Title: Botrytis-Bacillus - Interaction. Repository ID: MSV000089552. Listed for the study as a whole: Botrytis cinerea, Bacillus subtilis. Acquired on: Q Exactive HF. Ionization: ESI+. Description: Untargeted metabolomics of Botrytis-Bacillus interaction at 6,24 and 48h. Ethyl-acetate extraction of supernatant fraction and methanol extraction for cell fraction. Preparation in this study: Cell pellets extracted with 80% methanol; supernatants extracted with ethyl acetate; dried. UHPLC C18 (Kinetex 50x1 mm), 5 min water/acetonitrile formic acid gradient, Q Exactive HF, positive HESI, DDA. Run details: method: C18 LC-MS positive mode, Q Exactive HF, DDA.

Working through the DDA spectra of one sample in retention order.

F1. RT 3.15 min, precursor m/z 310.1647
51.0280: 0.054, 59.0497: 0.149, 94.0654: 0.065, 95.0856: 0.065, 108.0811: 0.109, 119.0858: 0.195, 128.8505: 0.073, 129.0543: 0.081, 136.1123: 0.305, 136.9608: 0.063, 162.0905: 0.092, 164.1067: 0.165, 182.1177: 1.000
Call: The ion is C16H24NO5+. Confidence 0.96.
Assigned peaks: 59.0497 C3H7O+; 94.0654 C6H8N+; 95.0856 C7H11+; 108.0811 C7H10N+; 119.0858 C9H11+ loss of C7H13NO5; 129.0543 C6H9O3+ loss of C10H15NO2; 136.1123 C9H14N+ loss of C7H10O5; 164.1067 C10H14NO+ loss of C6H10O4; 182.1177 C10H16NO2+ loss of C6H8O3

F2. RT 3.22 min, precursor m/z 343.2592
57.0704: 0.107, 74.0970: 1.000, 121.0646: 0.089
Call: The ion is C18H35N2O4+. Confidence 0.97.
Assigned peaks: 57.0704 C4H9+; 74.0970 C4H12N+; 121.0646 C8H9O+

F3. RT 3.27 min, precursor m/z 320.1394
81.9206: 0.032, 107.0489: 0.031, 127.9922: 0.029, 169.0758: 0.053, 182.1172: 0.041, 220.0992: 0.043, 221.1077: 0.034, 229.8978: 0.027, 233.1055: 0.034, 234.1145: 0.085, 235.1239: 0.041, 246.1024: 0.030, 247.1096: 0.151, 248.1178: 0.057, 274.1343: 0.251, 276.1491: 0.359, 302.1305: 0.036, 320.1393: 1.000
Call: The ion is C19H18N3O2+. Confidence 0.99.
Assigned peaks: 107.0489 C7H7O+; 169.0758 C11H9N2+ loss of C8H9NO2; 220.0992 C15H12N2+•; 221.1077 C15H13N2+ loss of C4H5NO2; 235.1239 C16H15N2+ loss of C3H3NO2; 246.1024 C16H12N3+ loss of C3H6O2; 248.1178 C16H14N3+ loss of C3H4O2; 274.1343 C18H16N3+ loss of CH2O2; 276.1491 C18H18N3+ loss of CO2; 320.1393 C19H18N3O2+ (precursor)

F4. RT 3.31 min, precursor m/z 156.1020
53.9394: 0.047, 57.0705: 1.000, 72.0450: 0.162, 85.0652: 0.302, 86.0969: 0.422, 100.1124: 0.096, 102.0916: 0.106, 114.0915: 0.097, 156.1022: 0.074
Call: The ion is C8H14NO2+. Possibly formed in the source. Confidence 1.00.
Assigned peaks: 57.0705 C4H9+ loss of C4H5NO2; 72.0450 C3H6NO+ loss of C5H8O; 85.0652 C5H9O+ loss of C3H5NO; 86.0969 C5H12N+ loss of C3H2O2; 100.1124 C6H14N+ loss of C2O2; 102.0916 C5H12NO+ loss of C3H2O; 114.0915 C6H12NO+ loss of C2H2O; 156.1022 C8H14NO2+ (precursor)

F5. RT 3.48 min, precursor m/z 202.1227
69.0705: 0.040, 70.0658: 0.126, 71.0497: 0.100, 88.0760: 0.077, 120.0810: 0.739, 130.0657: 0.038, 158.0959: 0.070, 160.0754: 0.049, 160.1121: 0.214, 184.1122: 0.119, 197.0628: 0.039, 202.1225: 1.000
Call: The ion is C13H16NO+. Confidence 1.00.
Assigned peaks: 69.0705 C5H9+ loss of C8H7NO; 70.0658 C4H8N+ loss of C9H8O; 71.0497 C4H7O+ loss of C9H9N; 88.0760 C4H10NO+ loss of C9H6; 120.0810 C8H10N+ loss of C5H6O; 130.0657 C9H8N+ loss of C4H8O; 158.0959 C11H12N+ loss of C2H4O; 160.0754 C10H10NO+ loss of C3H6; 160.1121 C11H14N+ loss of C2H2O; 184.1122 C13H14N+ loss of H2O; 202.1225 C13H16NO+ (precursor)

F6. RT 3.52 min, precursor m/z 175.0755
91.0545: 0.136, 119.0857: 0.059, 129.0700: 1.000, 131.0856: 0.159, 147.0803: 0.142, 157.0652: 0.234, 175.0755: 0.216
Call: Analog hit: 5-Methylmellein | Cc1ccc(O)c2c1CC(C)OC2=O | [M+H]+ | delta -18.0106 | -H2O. (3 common, 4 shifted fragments) That gives C11H11O2+. Probably water lost: an anhydro form, or an in-source dehydration ion of the same compound; the site is not known. The scaffold is a hypothesis.
Assigned peaks: 91.0545 C7H7+ loss of C4H4O2; 119.0857 C9H11+ loss of C2O2; 129.0700 C10H9+ loss of CH2O2; 147.0803 C10H11O+ loss of CO; 157.0652 C11H9O+ loss of H2O; 175.0755 C11H11O2+ (precursor)

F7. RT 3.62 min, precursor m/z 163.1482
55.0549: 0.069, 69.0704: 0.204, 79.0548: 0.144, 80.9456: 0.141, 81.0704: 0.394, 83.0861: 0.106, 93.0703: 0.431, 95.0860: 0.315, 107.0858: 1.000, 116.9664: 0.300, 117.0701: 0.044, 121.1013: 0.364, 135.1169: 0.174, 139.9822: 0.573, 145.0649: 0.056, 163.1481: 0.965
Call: The ion is C12H19+. Confidence 1.00.
Assigned peaks: 55.0549 C4H7+ loss of C8H12; 69.0704 C5H9+ loss of C7H10; 79.0548 C6H7+ loss of C6H12; 81.0704 C6H9+ loss of C6H10; 83.0861 C6H11+ loss of C6H8; 93.0703 C7H9+ loss of C5H10; 95.0860 C7H11+ loss of C5H8; 107.0858 C8H11+ loss of C4H8; 121.1013 C9H13+ loss of C3H6; 135.1169 C10H15+ loss of C2H4; 163.1481 C12H19+ (precursor)

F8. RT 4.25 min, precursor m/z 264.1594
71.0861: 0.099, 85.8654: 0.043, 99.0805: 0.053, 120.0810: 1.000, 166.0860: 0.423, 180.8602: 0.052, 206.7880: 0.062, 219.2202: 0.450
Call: Likely formula C15H21NO3 ([M+H]+, ion C15H22NO3+). Class: Carboxylic acids and derivatives. Confidence 0.95.
Chance of each structure for C15H21NO3 [M+H]+: 0.28 Phe-C6:0, CCCCCC(=O)NC(Cc1ccccc1)C(=O)O; 0.22 2-(4-methylpentanoylamino)-3-phenylpropanoic acid, CC(C)CCC(=O)NC(Cc1ccccc1)C(=O)O; 0.50 not listed
Assigned peaks: 71.0861 C5H11+ loss of C10H11NO3; 99.0805 C6H11O+ loss of C9H11NO2; 120.0810 C8H10N+ loss of C7H12O3; 166.0860 C9H12NO2+ loss of C6H10O

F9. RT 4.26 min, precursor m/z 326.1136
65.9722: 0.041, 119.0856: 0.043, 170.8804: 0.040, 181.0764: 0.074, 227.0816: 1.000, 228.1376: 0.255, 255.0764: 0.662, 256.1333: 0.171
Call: Likely formula C17H15N3O4 ([M+H]+, ion C17H16N3O4+). Class: Harmala alkaloids. Confidence 0.99.
Chance of each structure for C17H15N3O4 [M+H]+: 0.21 CC(=O)c1nc(C(=O)NC(C)C(=O)O)cc2c1[nH]c1ccccc12 (in silico); 0.79 not listed
Assigned peaks: 119.0856 C9H11+; 181.0764 C12H9N2+ loss of C5H7NO4; 227.0816 C13H11N2O2+ loss of C4H5NO2; 255.0764 C14H11N2O3+ loss of C3H5NO

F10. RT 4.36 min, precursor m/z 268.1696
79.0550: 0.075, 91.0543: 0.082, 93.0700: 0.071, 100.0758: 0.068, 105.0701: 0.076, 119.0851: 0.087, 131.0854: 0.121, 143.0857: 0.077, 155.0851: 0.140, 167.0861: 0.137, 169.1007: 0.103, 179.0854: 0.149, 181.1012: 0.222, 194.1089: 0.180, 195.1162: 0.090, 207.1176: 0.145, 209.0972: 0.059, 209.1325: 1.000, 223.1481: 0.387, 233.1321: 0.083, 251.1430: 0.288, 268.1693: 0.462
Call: The ion is C18H22NO+. Confidence 0.99.
Assigned peaks: 79.0550 C6H7+ loss of C12H15NO; 91.0543 C7H7+ loss of C11H15NO; 93.0700 C7H9+ loss of C11H13NO; 100.0758 C5H10NO+ loss of C13H12; 105.0701 C8H9+ loss of C10H13NO; 119.0851 C9H11+ loss of C9H11NO; 131.0854 C10H11+ loss of C8H11NO; 143.0857 C11H11+ loss of C7H11NO; 155.0851 C12H11+ loss of C6H11NO; 167.0861 C13H11+ loss of C5H11NO; 169.1007 C13H13+ loss of C5H9NO; 179.0854 C14H11+ loss of C4H11NO; 181.1012 C14H13+ loss of C4H9NO; 194.1089 C15H14+•; 195.1162 C15H15+ loss of C3H7NO; 207.1176 C16H15+ loss of C2H7NO; 209.0972 C15H13O+ loss of C3H9N; 209.1325 C16H17+ loss of C2H5NO; 223.1481 C17H19+ loss of CH3NO; 233.1321 C18H17+ loss of H2O + NH3; 251.1430 C18H19O+ loss of NH3; 268.1693 C18H22NO+ (precursor)

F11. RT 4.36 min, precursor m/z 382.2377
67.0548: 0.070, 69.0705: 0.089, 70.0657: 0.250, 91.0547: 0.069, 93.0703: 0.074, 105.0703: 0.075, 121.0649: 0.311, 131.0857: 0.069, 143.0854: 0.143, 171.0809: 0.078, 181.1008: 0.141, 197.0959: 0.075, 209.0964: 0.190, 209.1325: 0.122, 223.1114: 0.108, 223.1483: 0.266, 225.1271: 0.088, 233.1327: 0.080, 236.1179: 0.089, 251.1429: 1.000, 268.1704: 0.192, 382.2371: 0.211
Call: The ion is C24H32NO3+. Confidence 0.96.
Assigned peaks: 67.0548 C5H7+; 69.0705 C5H9+; 70.0657 C4H8N+; 91.0547 C7H7+; 93.0703 C7H9+; 105.0703 C8H9+; 121.0649 C8H9O+; 131.0857 C10H11+; 143.0854 C11H11+; 171.0809 C12H11O+; 181.1008 C14H13+; 197.0959 C14H13O+ loss of C10H19NO2; 209.0964 C15H13O+ loss of C9H19NO2; 209.1325 C16H17+ loss of C8H15NO3; 223.1114 C16H15O+ loss of C8H17NO2; 223.1483 C17H19+ loss of C7H13NO3; 225.1271 C16H17O+ loss of C8H15NO2; 233.1327 C18H17+ loss of C6H15NO3; 251.1429 C18H19O+ loss of C6H13NO2; 268.1704 C18H22NO+ loss of C6H10O2; 382.2371 C24H32NO3+ (precursor)

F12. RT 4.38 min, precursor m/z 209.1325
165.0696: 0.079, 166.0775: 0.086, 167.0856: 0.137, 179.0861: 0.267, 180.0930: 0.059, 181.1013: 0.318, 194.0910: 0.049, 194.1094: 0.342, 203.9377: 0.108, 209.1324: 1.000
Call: The ion is C16H17+. Confidence 0.99.
Assigned peaks: 165.0696 C13H9+ loss of C3H8; 166.0775 C13H10+•; 167.0856 C13H11+ loss of C3H6; 179.0861 C14H11+ loss of C2H6; 180.0930 C14H12+•; 181.1013 C14H13+ loss of C2H4; 194.1094 C15H14+•; 209.1324 C16H17+ (precursor)

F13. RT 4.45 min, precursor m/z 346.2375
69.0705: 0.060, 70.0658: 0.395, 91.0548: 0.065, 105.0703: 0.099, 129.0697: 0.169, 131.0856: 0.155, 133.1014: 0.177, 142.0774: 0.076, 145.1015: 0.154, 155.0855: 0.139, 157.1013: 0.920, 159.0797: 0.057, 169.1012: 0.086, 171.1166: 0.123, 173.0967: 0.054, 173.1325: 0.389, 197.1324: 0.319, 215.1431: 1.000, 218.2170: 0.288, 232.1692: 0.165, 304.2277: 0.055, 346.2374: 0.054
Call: The ion is C21H32NO3+. Confidence 1.00.
Assigned peaks: 69.0705 C5H9+; 70.0658 C4H8N+; 91.0548 C7H7+; 105.0703 C8H9+; 129.0697 C10H9+; 131.0856 C10H11+; 133.1014 C10H13+; 145.1015 C11H13+; 155.0855 C12H11+ loss of C9H21NO3; 157.1013 C12H13+ loss of C9H19NO3; 169.1012 C13H13+ loss of C8H19NO3; 171.1166 C13H15+ loss of C8H17NO3; 173.0967 C12H13O+ loss of C9H19NO2; 173.1325 C13H17+ loss of C8H15NO3; 197.1324 C15H17+ loss of C6H15NO3; 215.1431 C15H19O+ loss of C6H13NO2; 232.1692 C15H22NO+ loss of C6H10O2; 304.2277 C19H30NO2+ loss of C2H2O; 346.2374 C21H32NO3+ (precursor)

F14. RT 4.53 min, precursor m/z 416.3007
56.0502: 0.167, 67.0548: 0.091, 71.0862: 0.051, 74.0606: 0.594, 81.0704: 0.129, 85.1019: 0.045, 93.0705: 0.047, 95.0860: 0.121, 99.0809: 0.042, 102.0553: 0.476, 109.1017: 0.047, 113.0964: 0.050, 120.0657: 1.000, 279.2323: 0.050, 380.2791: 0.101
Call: Likely formula C22H41NO6 ([M+H]+, ion C22H42NO6+). Class: Carboxylic acids and derivatives. Confidence 0.96.
Assigned peaks: 56.0502 C3H6N+; 67.0548 C5H7+; 71.0862 C5H11+; 74.0606 C3H8NO+; 81.0704 C6H9+; 85.1019 C6H13+; 93.0705 C7H9+; 95.0860 C7H11+; 99.0809 C6H11O+; 102.0553 C4H8NO2+; 109.1017 C8H13+; 113.0964 C7H13O+; 120.0657 C4H10NO3+; 279.2323 C18H31O2+ loss of C4H11NO4

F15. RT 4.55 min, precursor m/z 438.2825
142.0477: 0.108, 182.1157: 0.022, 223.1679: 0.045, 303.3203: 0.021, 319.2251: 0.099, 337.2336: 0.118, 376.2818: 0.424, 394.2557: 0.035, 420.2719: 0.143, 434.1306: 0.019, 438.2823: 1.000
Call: Likely formula C22H41NO6 ([M+Na]+, ion C22H41NNaO6+). Confidence 0.99.
Chance of each structure for C22H41NO6 [M+Na]+: 0.07 CC(O)C(NC(=O)CCCCCCCC1OC1CCCCCCCCO)C(=O)O (in silico); 0.06 CC(O)C(NC(=O)CCCCCCCCCCCCCCCCC(=O)O)C(=O)O (in silico); 0.87 not listed
Assigned peaks: 142.0477 C4H9NNaO3+; 182.1157 C8H17NNaO2+; 223.1679 C12H24NaO2+; 319.2251 C18H32NaO3+ loss of C4H9NO3; 420.2719 C22H39NNaO5+ loss of H2O; 438.2823 C22H41NNaO6+ (precursor)

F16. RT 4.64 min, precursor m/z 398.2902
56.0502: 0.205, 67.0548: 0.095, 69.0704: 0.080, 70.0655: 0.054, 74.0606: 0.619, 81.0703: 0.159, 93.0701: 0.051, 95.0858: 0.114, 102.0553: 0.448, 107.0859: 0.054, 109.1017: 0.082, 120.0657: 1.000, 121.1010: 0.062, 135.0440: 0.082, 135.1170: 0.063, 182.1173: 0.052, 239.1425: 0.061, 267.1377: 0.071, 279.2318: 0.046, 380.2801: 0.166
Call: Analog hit: FA 16:1 amide of homoserine | [M+H]+ | delta +42.0106 | +C2H2O. 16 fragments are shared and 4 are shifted. So [M+H]+ of C22H39NO5. The link is tentative.
Assigned peaks: 56.0502 C3H6N+; 67.0548 C5H7+; 69.0704 C5H9+; 74.0606 C3H8NO+; 81.0703 C6H9+; 93.0701 C7H9+; 95.0858 C7H11+; 102.0553 C4H8NO2+; 107.0859 C8H11+; 109.1017 C8H13+; 120.0657 C4H10NO3+; 121.1010 C9H13+; 135.1170 C10H15+; 279.2318 C18H31O2+ loss of C4H9NO3; 380.2801 C22H38NO4+ loss of H2O

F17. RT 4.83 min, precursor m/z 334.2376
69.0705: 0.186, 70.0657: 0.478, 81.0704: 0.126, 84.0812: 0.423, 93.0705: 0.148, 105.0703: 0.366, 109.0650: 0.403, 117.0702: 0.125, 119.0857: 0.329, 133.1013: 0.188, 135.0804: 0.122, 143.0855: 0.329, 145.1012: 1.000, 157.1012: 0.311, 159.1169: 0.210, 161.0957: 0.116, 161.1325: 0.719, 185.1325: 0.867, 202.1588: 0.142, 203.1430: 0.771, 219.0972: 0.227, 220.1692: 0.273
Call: The ion is C20H32NO3+. Confidence 1.00.
Assigned peaks: 69.0705 C5H9+; 70.0657 C4H8N+; 81.0704 C6H9+; 84.0812 C5H10N+; 93.0705 C7H9+; 105.0703 C8H9+; 109.0650 C7H9O+; 117.0702 C9H9+; 119.0857 C9H11+; 133.1013 C10H13+; 135.0804 C9H11O+ loss of C11H21NO2; 143.0855 C11H11+ loss of C9H21NO3; 145.1012 C11H13+ loss of C9H19NO3; 157.1012 C12H13+ loss of C8H19NO3; 159.1169 C12H15+ loss of C8H17NO3; 161.0957 C11H13O+ loss of C9H19NO2; 161.1325 C12H17+ loss of C8H15NO3; 185.1325 C14H17+ loss of C6H15NO3; 202.1588 C14H20N+ loss of C6H12O3; 203.1430 C14H19O+ loss of C6H13NO2; 220.1692 C14H22NO+ loss of C6H10O2

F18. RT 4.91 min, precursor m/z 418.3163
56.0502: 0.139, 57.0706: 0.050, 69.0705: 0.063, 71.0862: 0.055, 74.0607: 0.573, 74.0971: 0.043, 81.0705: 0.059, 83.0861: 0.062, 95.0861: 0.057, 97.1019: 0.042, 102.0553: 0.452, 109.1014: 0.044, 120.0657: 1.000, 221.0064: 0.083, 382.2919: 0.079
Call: Likely formula C22H43NO6 ([M+H]+, ion C22H44NO6+). Class: Carboxylic acids and derivatives. Confidence 0.99.
Chance of each structure for C22H43NO6 [M+H]+: 0.46 2-(9,10-dihydroxyoctadecanoylamino)-3-hydroxybutanoic acid, CCCCCCCCC(O)C(O)CCCCCCCC(=O)NC(C(=O)O)C(C)O; 0.54 not listed
Assigned peaks: 56.0502 C3H6N+; 57.0706 C4H9+; 69.0705 C5H9+; 71.0862 C5H11+; 74.0607 C3H8NO+; 74.0971 C4H12N+; 81.0705 C6H9+; 83.0861 C6H11+; 95.0861 C7H11+; 97.1019 C7H13+; 102.0553 C4H8NO2+; 109.1014 C8H13+; 120.0657 C4H10NO3+

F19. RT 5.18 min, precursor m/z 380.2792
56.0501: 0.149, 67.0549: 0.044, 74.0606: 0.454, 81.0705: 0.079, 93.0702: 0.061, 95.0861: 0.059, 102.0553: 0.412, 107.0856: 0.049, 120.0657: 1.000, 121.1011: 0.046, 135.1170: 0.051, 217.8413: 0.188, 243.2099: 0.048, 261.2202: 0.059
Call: Likely formula C22H37NO4 ([M+H]+, ion C22H38NO4+). Class: Carboxylic acids and derivatives. Confidence 0.97.
Assigned peaks: 56.0501 C3H6N+; 67.0549 C5H7+; 74.0606 C3H8NO+; 81.0705 C6H9+; 93.0702 C7H9+; 95.0861 C7H11+; 102.0553 C4H8NO2+; 107.0856 C8H11+; 120.0657 C4H10NO3+; 121.1011 C9H13+; 135.1170 C10H15+

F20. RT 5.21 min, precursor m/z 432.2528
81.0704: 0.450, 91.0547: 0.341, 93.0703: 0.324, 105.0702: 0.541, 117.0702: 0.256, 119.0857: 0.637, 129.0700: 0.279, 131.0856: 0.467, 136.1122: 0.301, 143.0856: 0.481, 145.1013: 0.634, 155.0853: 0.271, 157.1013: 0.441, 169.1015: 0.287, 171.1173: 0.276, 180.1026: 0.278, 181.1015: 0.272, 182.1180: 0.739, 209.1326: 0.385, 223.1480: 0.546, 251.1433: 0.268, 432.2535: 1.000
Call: The ion is C28H34NO3+. Confidence 0.94.
Assigned peaks: 81.0704 C6H9+; 91.0547 C7H7+; 93.0703 C7H9+; 105.0702 C8H9+; 117.0702 C9H9+; 119.0857 C9H11+; 129.0700 C10H9+; 131.0856 C10H11+; 136.1122 C9H14N+; 143.0856 C11H11+; 145.1013 C11H13+; 155.0853 C12H11+; 157.1013 C12H13+; 169.1015 C13H13+; 171.1173 C13H15+; 180.1026 C10H14NO2+; 181.1015 C14H13+; 182.1180 C10H16NO2+; 209.1326 C16H17+; 223.1480 C17H19+; 251.1433 C18H19O+ loss of C10H15NO2; 432.2535 C28H34NO3+ (precursor)

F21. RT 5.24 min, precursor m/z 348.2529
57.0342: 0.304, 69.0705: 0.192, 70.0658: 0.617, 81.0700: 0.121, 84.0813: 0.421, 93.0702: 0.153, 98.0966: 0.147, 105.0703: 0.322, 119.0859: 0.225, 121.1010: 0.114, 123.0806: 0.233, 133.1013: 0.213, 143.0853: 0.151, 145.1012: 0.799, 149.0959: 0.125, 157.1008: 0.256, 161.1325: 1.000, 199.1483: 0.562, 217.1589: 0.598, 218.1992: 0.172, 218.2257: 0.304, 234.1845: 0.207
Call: The ion is C21H34NO3+. Confidence 0.99.
Assigned peaks: 57.0342 C3H5O+; 69.0705 C5H9+; 70.0658 C4H8N+; 81.0700 C6H9+; 84.0813 C5H10N+; 93.0702 C7H9+; 98.0966 C6H12N+; 105.0703 C8H9+; 119.0859 C9H11+; 121.1010 C9H13+; 123.0806 C8H11O+; 133.1013 C10H13+; 143.0853 C11H11+; 145.1012 C11H13+; 149.0959 C10H13O+ loss of C11H21NO2; 157.1008 C12H13+ loss of C9H21NO3; 161.1325 C12H17+ loss of C9H17NO3; 199.1483 C15H19+ loss of C6H15NO3; 217.1589 C15H21O+ loss of C6H13NO2

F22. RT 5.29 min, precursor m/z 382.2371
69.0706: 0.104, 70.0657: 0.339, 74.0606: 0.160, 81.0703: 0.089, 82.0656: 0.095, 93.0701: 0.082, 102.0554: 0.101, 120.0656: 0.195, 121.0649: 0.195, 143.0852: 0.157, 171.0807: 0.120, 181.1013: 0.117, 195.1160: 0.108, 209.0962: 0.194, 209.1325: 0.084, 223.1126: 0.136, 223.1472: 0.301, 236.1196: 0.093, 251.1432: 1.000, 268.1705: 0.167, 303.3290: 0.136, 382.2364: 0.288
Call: The ion is C24H32NO3+. Confidence 0.96.
Assigned peaks: 69.0706 C5H9+; 70.0657 C4H8N+; 74.0606 C3H8NO+; 81.0703 C6H9+; 82.0656 C5H8N+; 93.0701 C7H9+; 102.0554 C4H8NO2+; 120.0656 C4H10NO3+; 121.0649 C8H9O+; 143.0852 C11H11+; 171.0807 C12H11O+; 181.1013 C14H13+; 209.0962 C15H13O+ loss of C9H19NO2; 209.1325 C16H17+ loss of C8H15NO3; 223.1126 C16H15O+ loss of C8H17NO2; 251.1432 C18H19O+ loss of C6H13NO2; 268.1705 C18H22NO+ loss of C6H10O2; 382.2364 C24H32NO3+ (precursor)

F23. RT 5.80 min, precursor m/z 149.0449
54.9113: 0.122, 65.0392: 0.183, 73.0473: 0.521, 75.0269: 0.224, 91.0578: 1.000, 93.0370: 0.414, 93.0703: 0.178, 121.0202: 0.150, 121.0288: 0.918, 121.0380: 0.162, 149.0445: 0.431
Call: Unassigned.

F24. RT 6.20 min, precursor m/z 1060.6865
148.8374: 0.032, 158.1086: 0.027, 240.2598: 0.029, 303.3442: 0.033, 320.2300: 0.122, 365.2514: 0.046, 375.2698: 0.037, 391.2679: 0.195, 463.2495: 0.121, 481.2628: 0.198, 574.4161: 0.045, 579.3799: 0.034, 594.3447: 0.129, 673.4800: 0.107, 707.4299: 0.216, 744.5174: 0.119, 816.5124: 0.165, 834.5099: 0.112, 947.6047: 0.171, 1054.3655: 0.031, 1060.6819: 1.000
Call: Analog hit: Surfactin B | CC(C)CCCCCCCCC1CC(=O)NC(CCC(=O)O)C(=O)NC(CC(C)C)C(=O)NC(CC(C)C)C(=O)NC(C(C)C)C(=O)NC(CC(=O)O)C(=O)NC(CC(C)C)C(=O)NC(CC(C)C)C(=O)O1 | [M+Na]+ | delta +16.0313 | +CH4. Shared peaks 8, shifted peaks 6. So [M+Na]+ of C53H95N7O13. The scaffold is a hypothesis.
Assigned peaks: 320.2300 C13H30N5O4+; 365.2514 C14H33N6O5+; 594.3447 C22H49N7NaO10+; 947.6047 C47H84N6NaO12+ loss of C6H11NO; 1060.6819 C53H95N7NaO13+ (precursor)

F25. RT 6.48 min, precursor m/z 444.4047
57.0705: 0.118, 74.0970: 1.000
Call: The ion is C26H54NO4+. Class: Glycerolipids. Confidence 0.93.
Chance of each structure for C26H53NO4 [M+H]+: 0.14 (1-hydroxy-3-octadecoxypropan-2-yl) N-butylcarbamate, CCCCCCCCCCCCCCCCCCOCC(CO)OC(=O)NCCCC; 0.86 not listed
Assigned peaks: 57.0705 C4H9+; 74.0970 C4H12N+

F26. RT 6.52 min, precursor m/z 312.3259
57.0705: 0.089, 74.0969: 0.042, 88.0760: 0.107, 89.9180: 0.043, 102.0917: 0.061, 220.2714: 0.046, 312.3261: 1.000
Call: Likely formula C20H41NO ([M+H]+, ion C20H42NO+). Confidence 0.95.
Assigned peaks: 57.0705 C4H9+; 74.0969 C4H12N+; 88.0760 C4H10NO+; 102.0917 C5H12NO+; 312.3261 C20H42NO+ (precursor)

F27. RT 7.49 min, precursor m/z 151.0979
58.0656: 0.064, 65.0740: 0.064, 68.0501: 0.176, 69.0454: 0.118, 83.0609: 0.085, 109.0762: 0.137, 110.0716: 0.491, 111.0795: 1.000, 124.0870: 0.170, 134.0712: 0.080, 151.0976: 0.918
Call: The ion is C7H11N4+. Confidence 0.99.
Assigned peaks: 58.0656 C3H8N+ loss of C4H3N3; 68.0501 C4H6N+ loss of C3H5N3; 69.0454 C3H5N2+ loss of C4H6N2; 83.0609 C4H7N2+ loss of C3H4N2; 109.0762 C6H9N2+ loss of CH2N2; 110.0716 C5H8N3+ loss of C2H3N; 124.0870 C6H10N3+ loss of HCN; 134.0712 C7H8N3+ loss of NH3; 151.0976 C7H11N4+ (precursor)
